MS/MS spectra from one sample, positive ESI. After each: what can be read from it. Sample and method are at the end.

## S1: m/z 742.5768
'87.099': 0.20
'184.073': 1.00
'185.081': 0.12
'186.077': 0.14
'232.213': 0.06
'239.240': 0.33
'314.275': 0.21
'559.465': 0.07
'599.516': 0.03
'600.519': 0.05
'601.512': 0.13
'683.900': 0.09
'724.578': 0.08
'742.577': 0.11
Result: ether phosphatidylcholine; PC O-34:3; C42H80NO7P; [M+H]+. RT = 378 s

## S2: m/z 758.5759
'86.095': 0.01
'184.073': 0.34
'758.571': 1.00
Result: Ion C42H81NO8P+, likely [M+H]+ of C42H80NO8P; structure open. Class: Glycerophospholipids. RT = 383 s

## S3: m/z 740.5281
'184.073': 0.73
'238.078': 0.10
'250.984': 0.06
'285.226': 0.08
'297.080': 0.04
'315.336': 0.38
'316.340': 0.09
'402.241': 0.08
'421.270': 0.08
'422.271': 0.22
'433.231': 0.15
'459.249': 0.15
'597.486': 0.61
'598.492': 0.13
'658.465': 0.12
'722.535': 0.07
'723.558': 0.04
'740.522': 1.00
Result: Best ion formula, uncertain: C41H75NO8P+. Class: Glycerophospholipids. RT = 338 s

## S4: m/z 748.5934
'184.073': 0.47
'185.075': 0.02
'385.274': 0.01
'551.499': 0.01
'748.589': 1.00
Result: Level 3: PC 33:0 | C41H82NO8P | [M+H]+. Sum composition; the individual chains are not resolved. RT = 399 s

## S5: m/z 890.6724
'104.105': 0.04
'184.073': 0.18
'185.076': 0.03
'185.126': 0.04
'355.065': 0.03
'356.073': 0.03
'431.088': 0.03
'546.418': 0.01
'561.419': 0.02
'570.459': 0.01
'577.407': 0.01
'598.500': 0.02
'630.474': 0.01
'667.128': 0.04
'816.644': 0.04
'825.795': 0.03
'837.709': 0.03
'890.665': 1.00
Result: Fragments are those of a phosphatidylcholine. Mass fits PC 44:6, C52H92NO8P, as [M+H]+. Sum composition; the individual chains are not resolved. RT = 418 s

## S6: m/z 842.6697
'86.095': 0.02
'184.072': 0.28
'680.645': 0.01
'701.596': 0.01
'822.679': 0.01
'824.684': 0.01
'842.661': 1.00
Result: PC 40:2, C48H92NO8P, [M+H]+; phosphatidylcholine by its class-specific fragments. RT = 423 s

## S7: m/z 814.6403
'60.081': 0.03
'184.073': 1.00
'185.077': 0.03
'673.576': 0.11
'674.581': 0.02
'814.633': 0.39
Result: Fragments are those of a phosphatidylcholine. Mass fits PC 38:2, C46H88NO8P, as [M+H]+. Only the total of carbons and double bonds is known. RT = 414 s

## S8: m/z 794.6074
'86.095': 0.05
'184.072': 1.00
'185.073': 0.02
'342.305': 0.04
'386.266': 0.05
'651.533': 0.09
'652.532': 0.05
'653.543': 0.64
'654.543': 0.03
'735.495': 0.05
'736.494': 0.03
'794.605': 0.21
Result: [M+H]+ of PC O-38:5, C46H84NO7P (rule-based lipid annotation). Only the total of carbons and double bonds is known. RT = 389 s

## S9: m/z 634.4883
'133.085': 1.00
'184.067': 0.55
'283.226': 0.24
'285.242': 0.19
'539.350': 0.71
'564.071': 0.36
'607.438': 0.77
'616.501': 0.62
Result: Not annotated. RT = 347 s

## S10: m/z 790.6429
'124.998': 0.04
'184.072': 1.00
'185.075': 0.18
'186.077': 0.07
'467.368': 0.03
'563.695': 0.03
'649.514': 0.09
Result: Fragments are those of a phosphatidylcholine. Mass fits PC 36:0, C44H88NO8P, as [M+H]+. RT = 424 s

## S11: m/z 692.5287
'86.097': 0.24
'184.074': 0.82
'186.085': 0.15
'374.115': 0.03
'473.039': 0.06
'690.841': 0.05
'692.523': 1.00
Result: Lipid: PC 29:0 (C37H74NO8P, [M+H]+). RT = 360 s

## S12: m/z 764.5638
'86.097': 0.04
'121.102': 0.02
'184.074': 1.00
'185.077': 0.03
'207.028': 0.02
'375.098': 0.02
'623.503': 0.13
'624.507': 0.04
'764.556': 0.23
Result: ether phosphatidylcholine; PC O-36:6; C44H78NO7P; [M+H]+. Sum composition; the individual chains are not resolved. RT = 362 s

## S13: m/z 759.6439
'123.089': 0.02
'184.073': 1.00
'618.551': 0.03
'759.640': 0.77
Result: [M+H]+ of SM 38:1;O2, C43H87N2O6P (rule-based lipid annotation). RT = 407 s

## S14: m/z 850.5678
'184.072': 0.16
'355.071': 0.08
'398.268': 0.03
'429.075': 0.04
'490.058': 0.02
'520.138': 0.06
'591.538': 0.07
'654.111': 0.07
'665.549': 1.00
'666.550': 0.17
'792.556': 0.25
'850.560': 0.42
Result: Fragments are those of a phosphatidylserine. Mass fits PS 41:6, C47H80NO10P, as [M+H]+. RT = 361 s

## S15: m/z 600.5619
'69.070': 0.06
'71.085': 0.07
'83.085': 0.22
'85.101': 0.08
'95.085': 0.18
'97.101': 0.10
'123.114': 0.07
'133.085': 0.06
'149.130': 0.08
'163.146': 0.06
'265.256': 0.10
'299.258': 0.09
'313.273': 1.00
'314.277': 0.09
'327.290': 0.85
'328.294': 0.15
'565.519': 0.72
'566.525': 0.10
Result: DG 16:0_17:0, C36H70O5, [M+NH4]+; diacylglycerol by its class-specific fragments. RT = 422 s

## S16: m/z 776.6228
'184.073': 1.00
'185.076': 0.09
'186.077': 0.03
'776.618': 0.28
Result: Lipid: PC 35:0 (C43H86NO8P, [M+H]+). RT = 414 s

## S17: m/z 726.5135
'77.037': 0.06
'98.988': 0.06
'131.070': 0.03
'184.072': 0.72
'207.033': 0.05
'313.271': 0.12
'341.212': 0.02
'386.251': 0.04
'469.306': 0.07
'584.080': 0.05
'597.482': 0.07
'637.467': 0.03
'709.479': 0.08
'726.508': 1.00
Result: Lipid: PC 32:4 (C40H72NO8P, [M+H]+). Only the total of carbons and double bonds is known. RT = 331 s

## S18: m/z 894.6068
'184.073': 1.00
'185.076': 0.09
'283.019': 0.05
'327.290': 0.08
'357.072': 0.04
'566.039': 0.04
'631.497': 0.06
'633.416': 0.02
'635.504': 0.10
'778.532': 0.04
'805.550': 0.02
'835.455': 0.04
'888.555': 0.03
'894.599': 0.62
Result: Level 4: C53H85NO8P+. RT = 348 s

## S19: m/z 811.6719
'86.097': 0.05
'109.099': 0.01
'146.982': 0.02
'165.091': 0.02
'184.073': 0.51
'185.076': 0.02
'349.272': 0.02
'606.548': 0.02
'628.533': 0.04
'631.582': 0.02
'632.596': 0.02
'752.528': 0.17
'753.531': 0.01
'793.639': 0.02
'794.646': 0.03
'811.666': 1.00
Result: [M+H]+ of SM 42:3;O2, C47H91N2O6P. RT = 412 s

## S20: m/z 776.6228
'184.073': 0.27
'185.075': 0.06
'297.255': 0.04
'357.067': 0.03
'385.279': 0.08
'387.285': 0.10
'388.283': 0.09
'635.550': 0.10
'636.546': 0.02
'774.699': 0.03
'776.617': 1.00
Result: Fragments are those of a phosphatidylcholine. Mass fits PC 35:0, C43H86NO8P, as [M+H]+. RT = 388 s

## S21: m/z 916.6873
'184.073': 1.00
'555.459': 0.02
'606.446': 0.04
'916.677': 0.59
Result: Lipid: PC 46:7 (C54H94NO8P, [M+H]+). RT = 417 s

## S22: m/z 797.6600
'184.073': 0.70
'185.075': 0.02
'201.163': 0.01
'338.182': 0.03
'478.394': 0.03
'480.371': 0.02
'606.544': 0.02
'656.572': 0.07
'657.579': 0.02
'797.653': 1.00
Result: Ion formula C46H90N2O6P+; adduct and structure open. Class: Sphingolipids. RT = 413 s

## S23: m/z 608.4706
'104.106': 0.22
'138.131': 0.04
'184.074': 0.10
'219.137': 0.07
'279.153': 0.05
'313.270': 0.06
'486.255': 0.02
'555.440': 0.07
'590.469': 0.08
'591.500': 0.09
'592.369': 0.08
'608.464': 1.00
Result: LPC 24:0, C32H66NO7P, [M+H]+; lysophosphatidylcholine by its class-specific fragments. RT = 345 s

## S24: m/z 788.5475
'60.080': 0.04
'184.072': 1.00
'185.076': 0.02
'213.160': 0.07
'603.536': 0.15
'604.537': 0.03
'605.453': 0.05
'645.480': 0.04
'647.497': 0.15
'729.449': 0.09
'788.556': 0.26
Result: Ion C42H79NO10P+, likely [M+H]+ of C42H78NO10P; structure open. Class: Glycerophospholipids. RT = 353 s

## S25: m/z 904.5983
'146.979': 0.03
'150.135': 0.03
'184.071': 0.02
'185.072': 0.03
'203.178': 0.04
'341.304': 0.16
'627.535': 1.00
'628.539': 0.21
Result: Ion C47H87NO13P+, likely [M+NH4]+ of C47H83O13P; structure open. Class: Glycerophospholipids. RT = 353 s

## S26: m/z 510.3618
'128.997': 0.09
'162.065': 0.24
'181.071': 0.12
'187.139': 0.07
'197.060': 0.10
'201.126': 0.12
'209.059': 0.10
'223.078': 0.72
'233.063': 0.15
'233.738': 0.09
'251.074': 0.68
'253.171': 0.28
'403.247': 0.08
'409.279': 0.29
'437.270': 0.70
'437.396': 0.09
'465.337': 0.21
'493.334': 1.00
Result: Formula only (level 4): C27H53NO4S, [M+Na]+. RT = 330 s

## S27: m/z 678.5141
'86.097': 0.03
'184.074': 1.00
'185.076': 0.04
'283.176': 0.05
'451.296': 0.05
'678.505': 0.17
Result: phosphatidylcholine; PC 28:0; C36H72NO8P; [M+H]+. RT = 351 s

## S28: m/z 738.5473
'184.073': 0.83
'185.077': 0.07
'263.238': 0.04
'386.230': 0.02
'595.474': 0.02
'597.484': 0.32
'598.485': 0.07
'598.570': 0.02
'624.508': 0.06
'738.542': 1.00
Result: Level 3: PC O-34:5 | C42H76NO7P | [M+H]+. RT = 354 s

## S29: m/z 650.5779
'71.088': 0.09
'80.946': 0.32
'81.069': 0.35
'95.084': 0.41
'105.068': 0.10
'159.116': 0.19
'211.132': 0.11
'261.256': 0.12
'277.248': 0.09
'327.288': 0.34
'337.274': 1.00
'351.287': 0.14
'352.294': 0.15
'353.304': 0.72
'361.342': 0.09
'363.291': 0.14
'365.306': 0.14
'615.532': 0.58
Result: Level 3: DG 37:3 | C40H72O5 | [M+NH4]+. RT = 416 s

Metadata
Instrument: 6560 Q-TOF LC/MS
Preparation in this study: Lipid extraction of zebrafish liver; LC-MS/MS on an Agilent 6560 ion mobility Q-TOF, MS2 acquisition of pooled QC samples.
Study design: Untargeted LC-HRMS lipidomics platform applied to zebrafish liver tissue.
Run details: run type: pooled QC
Study: Lipidomics of zebrafish liver tissues
